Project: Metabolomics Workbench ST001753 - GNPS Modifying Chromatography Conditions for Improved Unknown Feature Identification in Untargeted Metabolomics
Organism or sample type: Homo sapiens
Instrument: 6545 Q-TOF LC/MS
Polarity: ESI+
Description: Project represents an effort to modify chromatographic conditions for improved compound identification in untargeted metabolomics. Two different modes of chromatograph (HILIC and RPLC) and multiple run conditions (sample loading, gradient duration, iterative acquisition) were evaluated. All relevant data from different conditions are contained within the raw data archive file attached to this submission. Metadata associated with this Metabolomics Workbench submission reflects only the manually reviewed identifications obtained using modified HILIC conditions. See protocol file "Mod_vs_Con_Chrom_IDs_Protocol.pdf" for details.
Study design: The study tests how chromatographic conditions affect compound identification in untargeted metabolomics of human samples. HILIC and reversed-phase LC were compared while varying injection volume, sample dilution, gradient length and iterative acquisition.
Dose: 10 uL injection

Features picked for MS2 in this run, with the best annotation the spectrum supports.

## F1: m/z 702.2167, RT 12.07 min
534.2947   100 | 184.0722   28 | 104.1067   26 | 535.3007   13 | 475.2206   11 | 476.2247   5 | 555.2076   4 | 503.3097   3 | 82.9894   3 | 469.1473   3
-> No annotation.

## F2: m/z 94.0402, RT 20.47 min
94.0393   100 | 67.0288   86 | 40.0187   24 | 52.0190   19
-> C4H4N3+; most likely C4H3N3 as [M+H]+. No structure assigned.
Annotated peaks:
- 40.0187 C2H2N+ (loss of C2H2N2)
- 52.0190 C3H2N+ (loss of CH2N2)
- 67.0288 C3H3N2+ (loss of HCN)
- 94.0393 precursor
Candidates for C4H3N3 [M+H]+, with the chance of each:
- 1H-imidazole-5-carbonitrile, N#Cc1cnc[nH]1 0.08
- 2-(aminomethylidene)propanedinitrile, N#CC(C#N)=CN 0.07
- other 0.85

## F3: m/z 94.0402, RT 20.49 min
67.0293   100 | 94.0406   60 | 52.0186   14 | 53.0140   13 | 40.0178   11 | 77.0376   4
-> C4H4N3+; most likely C4H3N3 as [M+H]+. No structure assigned.
Annotated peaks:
- 40.0178 C2H2N+ (loss of C2H2N2)
- 52.0186 C3H2N+ (loss of CH2N2)
- 53.0140 C2HN2+ (loss of C2H3N)
- 67.0293 C3H3N2+ (loss of HCN)
- 94.0406 precursor
Candidates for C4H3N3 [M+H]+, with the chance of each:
- 1H-imidazole-5-carbonitrile, N#Cc1cnc[nH]1 0.08
- 2-(aminomethylidene)propanedinitrile, N#CC(C#N)=CN 0.07
- other 0.85

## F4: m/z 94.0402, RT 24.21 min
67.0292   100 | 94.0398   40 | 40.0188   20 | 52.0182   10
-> C4H4N3+; most likely C4H3N3 as [M+H]+. No structure assigned.
Annotated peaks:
- 40.0188 C2H2N+ (loss of C2H2N2)
- 52.0182 C3H2N+ (loss of CH2N2)
- 67.0292 C3H3N2+ (loss of HCN)
- 94.0398 precursor
Candidates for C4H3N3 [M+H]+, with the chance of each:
- 1H-imidazole-5-carbonitrile, N#Cc1cnc[nH]1 0.08
- 2-(aminomethylidene)propanedinitrile, N#CC(C#N)=CN 0.07
- other 0.85

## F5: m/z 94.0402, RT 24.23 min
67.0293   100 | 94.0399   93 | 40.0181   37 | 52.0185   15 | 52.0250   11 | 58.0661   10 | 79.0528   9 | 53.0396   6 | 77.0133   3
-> C4H4N3+; most likely C4H3N3 as [M+H]+. No structure assigned.
Annotated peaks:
- 40.0181 C2H2N+ (loss of C2H2N2)
- 52.0185 C3H2N+ (loss of CH2N2)
- 67.0293 C3H3N2+ (loss of HCN)
- 94.0399 precursor
Candidates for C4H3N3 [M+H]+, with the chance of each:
- 1H-imidazole-5-carbonitrile, N#Cc1cnc[nH]1 0.08
- 2-(aminomethylidene)propanedinitrile, N#CC(C#N)=CN 0.07
- other 0.85

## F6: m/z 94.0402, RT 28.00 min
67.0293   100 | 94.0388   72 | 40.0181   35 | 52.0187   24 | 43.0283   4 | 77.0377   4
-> C4H4N3+; most likely C4H3N3 as [M+H]+. No structure assigned.
Annotated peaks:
- 40.0181 C2H2N+ (loss of C2H2N2)
- 52.0187 C3H2N+ (loss of CH2N2)
- 67.0293 C3H3N2+ (loss of HCN)
- 94.0388 precursor
Candidates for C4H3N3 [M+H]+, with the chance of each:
- 1H-imidazole-5-carbonitrile, N#Cc1cnc[nH]1 0.08
- 2-(aminomethylidene)propanedinitrile, N#CC(C#N)=CN 0.07
- other 0.85

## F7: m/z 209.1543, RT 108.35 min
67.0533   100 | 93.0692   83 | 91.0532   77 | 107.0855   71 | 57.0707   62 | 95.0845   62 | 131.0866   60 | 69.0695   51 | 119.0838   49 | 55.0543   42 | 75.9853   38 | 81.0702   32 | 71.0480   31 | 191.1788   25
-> Ion formula C13H21O2+; adduct and structure open.
Annotated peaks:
- 55.0543 C4H7+
- 57.0707 C4H9+
- 67.0533 C5H7+
- 69.0695 C5H9+
- 71.0480 C4H7O+
- 81.0702 C6H9+
- 91.0532 C7H7+
- 93.0692 C7H9+
- 95.0845 C7H11+
- 107.0855 C8H11+

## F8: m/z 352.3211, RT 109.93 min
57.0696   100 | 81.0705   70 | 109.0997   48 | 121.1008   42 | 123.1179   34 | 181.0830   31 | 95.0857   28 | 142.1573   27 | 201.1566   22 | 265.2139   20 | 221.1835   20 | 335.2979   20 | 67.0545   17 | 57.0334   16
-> Ion formula C22H42NO2+; adduct and structure open.
Annotated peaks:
- 57.0334 C3H5O+
- 57.0696 C4H9+
- 67.0545 C5H7+
- 81.0705 C6H9+
- 95.0857 C7H11+
- 121.1008 C9H13+
- 265.2139 C17H29O2+ (loss of C5H13N)
